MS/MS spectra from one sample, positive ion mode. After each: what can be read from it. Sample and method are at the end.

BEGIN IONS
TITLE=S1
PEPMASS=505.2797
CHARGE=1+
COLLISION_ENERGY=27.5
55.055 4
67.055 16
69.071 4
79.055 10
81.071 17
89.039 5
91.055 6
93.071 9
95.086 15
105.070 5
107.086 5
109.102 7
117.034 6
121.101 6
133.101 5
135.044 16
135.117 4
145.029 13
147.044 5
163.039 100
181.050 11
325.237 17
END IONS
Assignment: Composition C28H41O8+; not identified further. Confidence 0.99.
Fragment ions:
- 325.237 C19H33O4+
- 181.050 C9H9O4+
- 163.039 C9H7O3+
- 147.044 C9H7O2+
- 145.029 C9H5O2+
- 135.117 C10H15+
- 135.044 C8H7O2+
- 133.101 C10H13+
- 121.101 C9H13+
- 117.034 C8H5O+
- 109.102 C8H13+
- 107.086 C8H11+
- 105.070 C8H9+
- 95.086 C7H11+
- 93.071 C7H9+
- 91.055 C7H7+
- 89.039 C7H5+
- 81.071 C6H9+
- 79.055 C6H7+
- 69.071 C5H9+
- 67.055 C5H7+
- 55.055 C4H7+

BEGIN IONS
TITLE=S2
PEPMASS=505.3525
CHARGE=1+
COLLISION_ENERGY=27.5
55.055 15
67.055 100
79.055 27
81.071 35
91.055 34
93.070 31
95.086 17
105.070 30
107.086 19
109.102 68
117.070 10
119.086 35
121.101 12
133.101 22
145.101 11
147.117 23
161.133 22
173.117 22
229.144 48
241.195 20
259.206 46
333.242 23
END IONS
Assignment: Composition C30H49O6+; not identified further. Confidence 0.99.
Fragment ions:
- 259.206 C18H27O+
- 241.195 C18H25+
- 229.144 C12H21O4+
- 173.117 C9H17O3+
- 161.133 C12H17+
- 147.117 C11H15+
- 145.101 C11H13+
- 133.101 C10H13+
- 121.101 C9H13+
- 119.086 C9H11+
- 117.070 C9H9+
- 109.102 C8H13+
- 107.086 C8H11+
- 105.070 C8H9+
- 95.086 C7H11+
- 93.070 C7H9+
- 91.055 C7H7+
- 81.071 C6H9+
- 79.055 C6H7+
- 67.055 C5H7+
- 55.055 C4H7+

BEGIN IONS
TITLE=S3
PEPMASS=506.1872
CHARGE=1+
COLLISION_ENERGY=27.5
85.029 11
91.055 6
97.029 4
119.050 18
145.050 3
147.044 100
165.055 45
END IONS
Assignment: Likely formula C21H28O13 ([M+NH4]+, ion C21H32NO13+). Likely class: Cinnamic acids and derivatives. Confidence 1.00.
Structure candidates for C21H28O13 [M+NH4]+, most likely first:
- O=C(C=Cc1ccc(OC2OC(CO)C(O)C(O)C2O)cc1)OC1OC(CO)C(O)C(O)C1O (in silico), p=0.20
- something else, p=0.80
Fragment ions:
- 165.055 C9H9O3+
- 147.044 C9H7O2+
- 119.050 C8H7O+
- 91.055 C7H7+
- 85.029 C4H5O2+

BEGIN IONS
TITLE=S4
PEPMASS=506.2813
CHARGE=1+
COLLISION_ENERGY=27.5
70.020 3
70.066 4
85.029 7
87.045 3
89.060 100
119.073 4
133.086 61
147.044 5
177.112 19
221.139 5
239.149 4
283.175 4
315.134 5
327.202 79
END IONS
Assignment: Likely formula C20H40O13 ([M+NH4]+, ion C20H44NO13+). Likely class: Organooxygen compounds. Confidence 0.95.
Structure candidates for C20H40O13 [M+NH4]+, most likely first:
- OCCOCCOCCOCCOCCOCCOCCOC1OC(CO)C(O)C(O)C1O (in silico), p=0.20
- something else, p=0.80
Fragment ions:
- 327.202 C14H31O8+
- 283.175 C12H27O7+
- 221.139 C10H21O5+
- 177.112 C8H17O4+
- 147.044 C9H7O2+
- 133.086 C6H13O3+
- 89.060 C4H9O2+
- 85.029 C4H5O2+

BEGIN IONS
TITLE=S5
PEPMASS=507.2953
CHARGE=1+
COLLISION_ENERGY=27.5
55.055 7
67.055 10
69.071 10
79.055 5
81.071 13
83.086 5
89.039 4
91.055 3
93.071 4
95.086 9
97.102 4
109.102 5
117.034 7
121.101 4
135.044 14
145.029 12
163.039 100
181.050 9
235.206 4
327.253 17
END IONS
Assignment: Composition C28H43O8+; not identified further. Confidence 0.98.
Fragment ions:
- 327.253 C19H35O4+
- 235.206 C16H27O+
- 181.050 C9H9O4+
- 163.039 C9H7O3+
- 145.029 C9H5O2+
- 135.044 C8H7O2+
- 121.101 C9H13+
- 117.034 C8H5O+
- 109.102 C8H13+
- 95.086 C7H11+
- 93.071 C7H9+
- 89.039 C7H5+
- 83.086 C6H11+
- 81.071 C6H9+
- 79.055 C6H7+
- 69.071 C5H9+
- 67.055 C5H7+
- 55.055 C4H7+

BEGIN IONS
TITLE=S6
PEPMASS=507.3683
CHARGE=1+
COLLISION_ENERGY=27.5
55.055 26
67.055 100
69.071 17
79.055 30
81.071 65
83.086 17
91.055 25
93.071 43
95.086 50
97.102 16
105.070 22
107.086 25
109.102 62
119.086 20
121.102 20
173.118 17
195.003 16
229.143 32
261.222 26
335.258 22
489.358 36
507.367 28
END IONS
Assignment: Composition C30H51O6+; not identified further. Confidence 0.99.
Fragment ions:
- 507.367 C30H51O6+ (precursor)
- 489.358 C30H49O5+
- 261.222 C18H29O+
- 229.143 C12H21O4+
- 173.118 C9H17O3+
- 121.102 C9H13+
- 119.086 C9H11+
- 109.102 C8H13+
- 107.086 C8H11+
- 105.070 C8H9+
- 97.102 C7H13+
- 95.086 C7H11+
- 93.071 C7H9+
- 91.055 C7H7+
- 83.086 C6H11+
- 81.071 C6H9+
- 79.055 C6H7+
- 69.071 C5H9+
- 67.055 C5H7+
- 55.055 C4H7+

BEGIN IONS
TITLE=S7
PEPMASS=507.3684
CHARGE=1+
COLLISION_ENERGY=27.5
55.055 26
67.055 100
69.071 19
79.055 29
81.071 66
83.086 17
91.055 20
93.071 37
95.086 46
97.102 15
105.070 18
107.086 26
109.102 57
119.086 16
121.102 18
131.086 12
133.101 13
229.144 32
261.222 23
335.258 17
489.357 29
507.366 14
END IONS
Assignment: Composition C30H51O6+; not identified further. Confidence 0.99.
Fragment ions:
- 507.366 C30H51O6+ (precursor)
- 261.222 C18H29O+
- 229.144 C12H21O4+
- 133.101 C10H13+
- 131.086 C10H11+
- 121.102 C9H13+
- 119.086 C9H11+
- 109.102 C8H13+
- 107.086 C8H11+
- 105.070 C8H9+
- 97.102 C7H13+
- 95.086 C7H11+
- 93.071 C7H9+
- 91.055 C7H7+
- 83.086 C6H11+
- 81.071 C6H9+
- 79.055 C6H7+
- 69.071 C5H9+
- 67.055 C5H7+
- 55.055 C4H7+

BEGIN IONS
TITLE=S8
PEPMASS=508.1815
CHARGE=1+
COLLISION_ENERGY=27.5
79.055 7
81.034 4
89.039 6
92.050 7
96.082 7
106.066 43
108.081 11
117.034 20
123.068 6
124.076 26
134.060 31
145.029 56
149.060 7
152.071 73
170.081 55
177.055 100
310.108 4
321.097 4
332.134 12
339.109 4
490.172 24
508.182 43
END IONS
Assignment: Composition C24H30NO11+; not identified further. Confidence 1.00.
Fragment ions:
- 508.182 C24H30NO11+ (precursor)
- 490.172 C24H28NO10+
- 332.134 C14H22NO8+
- 177.055 C10H9O3+
- 170.081 C8H12NO3+
- 152.071 C8H10NO2+
- 149.060 C9H9O2+
- 145.029 C9H5O2+
- 134.060 C8H8NO+
- 124.076 C7H10NO+
- 117.034 C8H5O+
- 108.081 C7H10N+
- 106.066 C7H8N+
- 96.082 C6H10N+
- 92.050 C6H6N+
- 89.039 C7H5+
- 79.055 C6H7+

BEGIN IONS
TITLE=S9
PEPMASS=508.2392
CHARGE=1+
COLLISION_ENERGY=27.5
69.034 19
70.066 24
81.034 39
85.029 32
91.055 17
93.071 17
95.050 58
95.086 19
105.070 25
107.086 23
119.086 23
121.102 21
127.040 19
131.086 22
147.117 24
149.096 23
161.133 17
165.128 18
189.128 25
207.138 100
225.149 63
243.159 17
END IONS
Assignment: Composition C22H38NO12+; not identified further. Confidence 0.99.
Fragment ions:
- 243.159 C13H23O4+
- 225.149 C13H21O3+
- 207.138 C13H19O2+
- 189.128 C13H17O+
- 165.128 C11H17O+
- 161.133 C12H17+
- 149.096 C10H13O+
- 147.117 C11H15+
- 131.086 C10H11+
- 127.040 C6H7O3+
- 121.102 C9H13+
- 119.086 C9H11+
- 107.086 C8H11+
- 105.070 C8H9+
- 95.086 C7H11+
- 95.050 C6H7O+
- 93.071 C7H9+
- 91.055 C7H7+
- 85.029 C4H5O2+
- 81.034 C5H5O+
- 69.034 C4H5O+

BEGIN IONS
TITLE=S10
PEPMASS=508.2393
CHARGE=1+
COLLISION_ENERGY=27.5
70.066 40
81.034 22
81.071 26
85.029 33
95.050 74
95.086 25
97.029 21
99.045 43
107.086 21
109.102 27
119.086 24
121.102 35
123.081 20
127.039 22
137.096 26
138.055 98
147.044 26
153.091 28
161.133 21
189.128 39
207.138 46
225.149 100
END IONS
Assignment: Composition C22H38NO12+; not identified further. Confidence 0.99.
Fragment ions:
- 225.149 C13H21O3+
- 207.138 C13H19O2+
- 189.128 C13H17O+
- 161.133 C12H17+
- 153.091 C9H13O2+
- 147.044 C9H7O2+
- 137.096 C9H13O+
- 127.039 C6H7O3+
- 123.081 C8H11O+
- 121.102 C9H13+
- 119.086 C9H11+
- 109.102 C8H13+
- 107.086 C8H11+
- 99.045 C5H7O2+
- 97.029 C5H5O2+
- 95.086 C7H11+
- 95.050 C6H7O+
- 85.029 C4H5O2+
- 81.071 C6H9+
- 81.034 C5H5O+

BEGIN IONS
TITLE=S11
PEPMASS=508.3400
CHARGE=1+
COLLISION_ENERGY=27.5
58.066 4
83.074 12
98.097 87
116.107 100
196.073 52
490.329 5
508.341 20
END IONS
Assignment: Composition C25H51NO7P+; not identified further. Likely class: Glycerophospholipids. Confidence 0.97.
Fragment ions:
- 508.341 C25H51NO7P+ (precursor)
- 196.073 C6H15NO4P+
- 116.107 C6H14NO+
- 98.097 C6H12N+
- 58.066 C3H8N+

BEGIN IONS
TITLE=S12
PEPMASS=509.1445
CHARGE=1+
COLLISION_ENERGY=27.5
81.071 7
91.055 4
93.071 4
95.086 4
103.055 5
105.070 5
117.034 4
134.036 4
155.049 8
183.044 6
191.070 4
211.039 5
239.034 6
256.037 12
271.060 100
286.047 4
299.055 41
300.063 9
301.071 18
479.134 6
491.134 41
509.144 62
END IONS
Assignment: Composition C27H25O10+; not identified further. Likely class: Isoflavonoids. Confidence 1.00.
Fragment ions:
- 509.144 C27H25O10+ (precursor)
- 491.134 C27H23O9+
- 479.134 C26H23O9+
- 301.071 C16H13O6+
- 299.055 C16H11O6+
- 271.060 C15H11O5+
- 256.037 C14H8O5+•
- 211.039 C13H7O3+
- 191.070 C11H11O3+
- 183.044 C12H7O2+
- 155.049 C11H7O+
- 117.034 C8H5O+
- 105.070 C8H9+
- 103.055 C8H7+
- 95.086 C7H11+
- 81.071 C6H9+

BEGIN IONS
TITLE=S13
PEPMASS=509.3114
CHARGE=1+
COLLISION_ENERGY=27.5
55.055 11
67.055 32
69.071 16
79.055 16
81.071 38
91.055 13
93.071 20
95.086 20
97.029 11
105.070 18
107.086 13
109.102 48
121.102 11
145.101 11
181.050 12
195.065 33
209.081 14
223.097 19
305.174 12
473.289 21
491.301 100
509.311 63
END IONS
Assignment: Composition C28H45O8+; not identified further. Confidence 0.99.
Fragment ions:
- 509.311 C28H45O8+ (precursor)
- 491.301 C28H43O7+
- 223.097 C12H15O4+
- 209.081 C11H13O4+
- 195.065 C10H11O4+
- 181.050 C9H9O4+
- 145.101 C11H13+
- 121.102 C9H13+
- 109.102 C8H13+
- 107.086 C8H11+
- 105.070 C8H9+
- 97.029 C5H5O2+
- 95.086 C7H11+
- 93.071 C7H9+
- 91.055 C7H7+
- 81.071 C6H9+
- 79.055 C6H7+
- 69.071 C5H9+
- 67.055 C5H7+
- 55.055 C4H7+

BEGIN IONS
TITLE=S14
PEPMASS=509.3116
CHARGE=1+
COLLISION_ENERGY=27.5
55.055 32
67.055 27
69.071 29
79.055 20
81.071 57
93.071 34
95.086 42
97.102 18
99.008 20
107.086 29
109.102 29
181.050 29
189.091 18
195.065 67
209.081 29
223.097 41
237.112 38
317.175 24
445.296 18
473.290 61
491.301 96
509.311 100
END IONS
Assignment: Composition C28H45O8+; not identified further. Confidence 0.99.
Fragment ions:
- 509.311 C28H45O8+ (precursor)
- 491.301 C28H43O7+
- 473.290 C28H41O6+
- 445.296 C27H41O5+
- 317.175 C19H25O4+
- 237.112 C13H17O4+
- 223.097 C12H15O4+
- 209.081 C11H13O4+
- 195.065 C10H11O4+
- 189.091 C12H13O2+
- 181.050 C9H9O4+
- 109.102 C8H13+
- 107.086 C8H11+
- 99.008 C4H3O3+
- 97.102 C7H13+
- 95.086 C7H11+
- 93.071 C7H9+
- 81.071 C6H9+
- 79.055 C6H7+
- 69.071 C5H9+
- 67.055 C5H7+
- 55.055 C4H7+

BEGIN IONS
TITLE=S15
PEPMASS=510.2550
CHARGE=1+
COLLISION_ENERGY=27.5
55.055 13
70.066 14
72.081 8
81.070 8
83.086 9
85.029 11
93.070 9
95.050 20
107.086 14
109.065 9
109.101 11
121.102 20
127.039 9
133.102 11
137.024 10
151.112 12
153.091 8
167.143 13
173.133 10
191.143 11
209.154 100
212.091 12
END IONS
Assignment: Likely formula C22H36O12 ([M+NH4]+, ion C22H40NO12+). Confidence 0.92.
Fragment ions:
- 212.091 C10H14NO4+
- 209.154 C13H21O2+
- 191.143 C13H19O+
- 173.133 C13H17+
- 167.143 C11H19O+
- 153.091 C9H13O2+
- 151.112 C10H15O+
- 137.024 C7H5O3+
- 133.102 C10H13+
- 127.039 C6H7O3+
- 121.102 C9H13+
- 109.101 C8H13+
- 109.065 C7H9O+
- 107.086 C8H11+
- 95.050 C6H7O+
- 93.070 C7H9+
- 85.029 C4H5O2+
- 83.086 C6H11+
- 81.070 C6H9+
- 55.055 C4H7+

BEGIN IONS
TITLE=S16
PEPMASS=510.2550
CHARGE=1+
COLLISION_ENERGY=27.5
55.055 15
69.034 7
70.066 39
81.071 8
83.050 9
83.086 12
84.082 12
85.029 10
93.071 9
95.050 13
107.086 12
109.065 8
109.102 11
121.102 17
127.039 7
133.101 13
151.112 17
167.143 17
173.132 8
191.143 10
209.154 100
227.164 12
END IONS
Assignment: Composition C22H40NO12+; not identified further. Confidence 0.93.
Fragment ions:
- 227.164 C13H23O3+
- 209.154 C13H21O2+
- 191.143 C13H19O+
- 173.132 C13H17+
- 167.143 C11H19O+
- 151.112 C10H15O+
- 133.101 C10H13+
- 127.039 C6H7O3+
- 121.102 C9H13+
- 109.102 C8H13+
- 109.065 C7H9O+
- 107.086 C8H11+
- 95.050 C6H7O+
- 93.071 C7H9+
- 85.029 C4H5O2+
- 83.086 C6H11+
- 83.050 C5H7O+
- 81.071 C6H9+
- 69.034 C4H5O+
- 55.055 C4H7+

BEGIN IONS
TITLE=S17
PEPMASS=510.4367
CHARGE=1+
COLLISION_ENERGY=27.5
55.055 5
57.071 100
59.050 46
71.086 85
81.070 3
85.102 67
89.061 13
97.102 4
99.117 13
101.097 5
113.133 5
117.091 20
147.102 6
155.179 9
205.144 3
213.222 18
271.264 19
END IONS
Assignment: Likely formula C27H56O7 ([M+NH4]+, ion C27H60NO7+). Likely class: Organooxygen compounds. Confidence 0.99.
Structure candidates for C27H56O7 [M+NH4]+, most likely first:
- CCCCCCCCCCCOCC(C)OCC(C)OCC(C)OCC(C)OCCOCCO (in silico), p=0.22
- something else, p=0.78
Fragment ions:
- 271.264 C17H35O2+
- 213.222 C14H29O+
- 155.179 C11H23+
- 147.102 C7H15O3+
- 117.091 C6H13O2+
- 113.133 C8H17+
- 101.097 C6H13O+
- 99.117 C7H15+
- 85.102 C6H13+
- 71.086 C5H11+
- 59.050 C3H7O+
- 57.071 C4H9+
- 55.055 C4H7+

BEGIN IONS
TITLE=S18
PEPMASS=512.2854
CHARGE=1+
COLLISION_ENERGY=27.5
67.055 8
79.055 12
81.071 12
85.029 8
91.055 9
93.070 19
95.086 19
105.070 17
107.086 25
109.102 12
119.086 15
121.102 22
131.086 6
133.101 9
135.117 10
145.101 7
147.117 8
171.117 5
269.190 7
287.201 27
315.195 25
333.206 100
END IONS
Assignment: Likely formula C26H38O9 ([M+NH4]+, ion C26H42NO9+). Likely class: Prenol lipids. Confidence 0.99.
Fragment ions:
- 333.206 C20H29O4+
- 315.195 C20H27O3+
- 287.201 C19H27O2+
- 269.190 C19H25O+
- 171.117 C13H15+
- 147.117 C11H15+
- 145.101 C11H13+
- 135.117 C10H15+
- 133.101 C10H13+
- 131.086 C10H11+
- 121.102 C9H13+
- 119.086 C9H11+
- 109.102 C8H13+
- 107.086 C8H11+
- 105.070 C8H9+
- 95.086 C7H11+
- 93.070 C7H9+
- 91.055 C7H7+
- 85.029 C4H5O2+
- 81.071 C6H9+
- 79.055 C6H7+
- 67.055 C5H7+

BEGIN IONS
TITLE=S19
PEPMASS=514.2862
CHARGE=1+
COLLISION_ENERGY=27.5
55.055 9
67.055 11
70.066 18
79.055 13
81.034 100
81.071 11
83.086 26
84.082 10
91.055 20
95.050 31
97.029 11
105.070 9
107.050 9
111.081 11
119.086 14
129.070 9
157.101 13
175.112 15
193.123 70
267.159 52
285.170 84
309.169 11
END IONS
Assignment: Likely formula C22H40O12 ([M+NH4]+, ion C22H44NO12+). Confidence 0.95.
Fragment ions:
- 267.159 C15H23O4+
- 193.123 C12H17O2+
- 175.112 C12H15O+
- 157.101 C12H13+
- 129.070 C10H9+
- 119.086 C9H11+
- 111.081 C7H11O+
- 107.050 C7H7O+
- 105.070 C8H9+
- 97.029 C5H5O2+
- 95.050 C6H7O+
- 91.055 C7H7+
- 83.086 C6H11+
- 81.071 C6H9+
- 81.034 C5H5O+
- 79.055 C6H7+
- 67.055 C5H7+
- 55.055 C4H7+

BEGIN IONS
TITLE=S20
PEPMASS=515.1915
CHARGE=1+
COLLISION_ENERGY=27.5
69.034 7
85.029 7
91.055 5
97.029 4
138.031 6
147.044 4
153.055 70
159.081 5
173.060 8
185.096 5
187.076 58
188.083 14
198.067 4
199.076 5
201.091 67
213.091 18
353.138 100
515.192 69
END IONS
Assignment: Composition C27H31O10+; not identified further. Confidence 0.90.
Fragment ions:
- 515.192 C27H31O10+ (precursor)
- 353.138 C21H21O5+
- 213.091 C14H13O2+
- 201.091 C13H13O2+
- 199.076 C13H11O2+
- 188.083 C12H12O2+•
- 187.076 C12H11O2+
- 185.096 C13H13O+
- 173.060 C11H9O2+
- 159.081 C11H11O+
- 153.055 C8H9O3+
- 91.055 C7H7+
- 85.029 C4H5O2+
- 69.034 C4H5O+

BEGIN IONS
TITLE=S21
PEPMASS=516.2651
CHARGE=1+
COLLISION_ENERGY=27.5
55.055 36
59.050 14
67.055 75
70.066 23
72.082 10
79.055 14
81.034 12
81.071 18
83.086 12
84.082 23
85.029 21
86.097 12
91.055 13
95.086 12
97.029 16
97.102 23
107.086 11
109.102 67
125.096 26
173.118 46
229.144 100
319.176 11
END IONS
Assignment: Composition C21H42NO13+; not identified further. Confidence 0.93.
Fragment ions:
- 319.176 C15H27O7+
- 229.144 C12H21O4+
- 173.118 C9H17O3+
- 125.096 C8H13O+
- 109.102 C8H13+
- 107.086 C8H11+
- 97.102 C7H13+
- 97.029 C5H5O2+
- 95.086 C7H11+
- 91.055 C7H7+
- 85.029 C4H5O2+
- 83.086 C6H11+
- 81.071 C6H9+
- 81.034 C5H5O+
- 79.055 C6H7+
- 67.055 C5H7+
- 59.050 C3H7O+
- 55.055 C4H7+

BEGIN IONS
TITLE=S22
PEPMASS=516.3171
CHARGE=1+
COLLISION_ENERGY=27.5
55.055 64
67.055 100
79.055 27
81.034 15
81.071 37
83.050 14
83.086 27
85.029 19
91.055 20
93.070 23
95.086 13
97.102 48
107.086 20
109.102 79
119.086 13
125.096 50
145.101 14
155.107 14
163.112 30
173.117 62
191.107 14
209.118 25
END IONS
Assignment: Likely formula C26H42O9 ([M+NH4]+, ion C26H46NO9+). Confidence 0.91.
Structure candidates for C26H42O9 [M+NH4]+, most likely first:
- Pseudomonic acid D, CC(=CC(=O)OCCCCC=CCCC(=O)O)CC1OCC(CC2OC2C(C)C(C)O)C(O)C1O, p=0.24
- something else, p=0.76
Fragment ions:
- 209.118 C12H17O3+
- 191.107 C12H15O2+
- 173.117 C9H17O3+
- 163.112 C11H15O+
- 155.107 C9H15O2+
- 145.101 C11H13+
- 125.096 C8H13O+
- 119.086 C9H11+
- 109.102 C8H13+
- 107.086 C8H11+
- 97.102 C7H13+
- 95.086 C7H11+
- 93.070 C7H9+
- 91.055 C7H7+
- 85.029 C4H5O2+
- 83.086 C6H11+
- 83.050 C5H7O+
- 81.071 C6H9+
- 81.034 C5H5O+
- 79.055 C6H7+
- 67.055 C5H7+
- 55.055 C4H7+

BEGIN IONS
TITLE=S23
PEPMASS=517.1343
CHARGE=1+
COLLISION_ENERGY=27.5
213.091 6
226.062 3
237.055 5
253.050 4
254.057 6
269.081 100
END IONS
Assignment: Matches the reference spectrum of 6'-Malonyl Ononin. Formula C25H24O12, ion [M+H]+, structure COc1ccc(-c2coc3cc(OC4OC(COC(=O)CC(=O)O)C(O)C(O)C4O)ccc3c2=O)cc1. A positional isomer or stereoisomer could give the same spectrum.
Fragment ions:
- 269.081 C16H13O4+
- 253.050 C15H9O4+
- 237.055 C15H9O3+
- 213.091 C14H13O2+

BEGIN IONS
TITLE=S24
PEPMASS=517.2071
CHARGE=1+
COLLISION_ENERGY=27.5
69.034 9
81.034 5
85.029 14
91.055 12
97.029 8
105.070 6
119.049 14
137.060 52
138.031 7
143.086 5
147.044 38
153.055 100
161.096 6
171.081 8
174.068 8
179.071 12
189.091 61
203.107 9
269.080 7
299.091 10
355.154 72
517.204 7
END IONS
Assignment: Best ion formula, uncertain: C27H33O10+. Confidence 0.88.
Fragment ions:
- 517.204 C27H33O10+ (precursor)
- 355.154 C21H23O5+
- 203.107 C13H15O2+
- 189.091 C12H13O2+
- 179.071 C10H11O3+
- 171.081 C12H11O+
- 161.096 C11H13O+
- 153.055 C8H9O3+
- 147.044 C9H7O2+
- 143.086 C11H11+
- 137.060 C8H9O2+
- 119.049 C8H7O+
- 105.070 C8H9+
- 97.029 C5H5O2+
- 91.055 C7H7+
- 85.029 C4H5O2+
- 81.034 C5H5O+
- 69.034 C4H5O+

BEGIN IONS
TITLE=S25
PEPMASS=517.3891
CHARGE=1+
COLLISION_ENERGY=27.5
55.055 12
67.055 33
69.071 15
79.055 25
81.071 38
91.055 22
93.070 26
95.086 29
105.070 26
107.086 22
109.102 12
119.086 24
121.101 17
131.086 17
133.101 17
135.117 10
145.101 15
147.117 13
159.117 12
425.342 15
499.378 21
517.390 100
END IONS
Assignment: Composition C32H53O5+; not identified further. Confidence 0.98.
Fragment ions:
- 517.390 C32H53O5+ (precursor)
- 499.378 C32H51O4+
- 425.342 C29H45O2+
- 159.117 C12H15+
- 147.117 C11H15+
- 145.101 C11H13+
- 135.117 C10H15+
- 133.101 C10H13+
- 131.086 C10H11+
- 121.101 C9H13+
- 119.086 C9H11+
- 109.102 C8H13+
- 107.086 C8H11+
- 105.070 C8H9+
- 95.086 C7H11+
- 93.070 C7H9+
- 91.055 C7H7+
- 81.071 C6H9+
- 79.055 C6H7+
- 69.071 C5H9+
- 67.055 C5H7+
- 55.055 C4H7+

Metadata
Source given for the study: Pterocarpus macrocarpus
Mass spectrometer: Q Exactive
Title: Reference metabolome of Pterocarpus macrocarpus, several tissues, redundant spectra removed
